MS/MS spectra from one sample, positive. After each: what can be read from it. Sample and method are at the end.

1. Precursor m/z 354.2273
strong (>30%): 354.2274 [precursor] 91.0542 [C7H7+] 85.0284 [C4H5O2+] 133.1011 [C10H13+]
medium (5-30%): 213.0756 [C10H13O5+ loss of C9H19N] 81.0700 [C6H9+] 60.0812 [C3H10N+] 105.0698 [C8H9+] 71.0494 [C4H7O+] 151.1117 [C10H15O+]
ID: [M+H]+ of CAR 12:3;O, C19H31NO5 (rule-based lipid annotation). Elutes at 3.8 min.

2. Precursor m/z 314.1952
strong (>30%): 85.0285 [C4H5O2+] 133.1011 [C10H13+ loss of C6H15NO5] 86.0318 149.0598 [C9H9O2+ loss of C7H19NO3] 119.0855 [C9H11+ loss of C7H17NO5]
medium (5-30%): 147.1168 [C11H15+ loss of C5H13NO5] 105.0700 [C8H9+] 81.0701 [C6H9+] 93.0697 [C7H9+] 271.0842
ID: Level 3: CAR 9:2;O | C16H27NO5 | [M+H]+. Elutes at 3.8 min.

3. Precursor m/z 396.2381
strong (>30%): 396.2385 [precursor] 85.0285 [C4H5O2+]
medium (5-30%): 60.0812 [C3H10N+] 147.1164 [C11H15+] 93.0699 [C7H9+] 105.0698 [C8H9+] 107.0490 [C7H7O+] 121.0647 [C8H9O+] 81.0699 [C6H9+] 171.1168 [C13H15+]
ID: [M+H]+ of CAR 14:4;O2, C21H33NO6 (rule-based lipid annotation). Elutes at 3.8 min.

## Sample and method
Organism or sample type: Homo sapiens
Instrument: Q Exactive
Method: C18 RP-UHPLC, positive mode, Q Exactive
Material: urine
Title: IIN - Seed Urine Data
Keywords: Urine, Diabetes, Human
Repository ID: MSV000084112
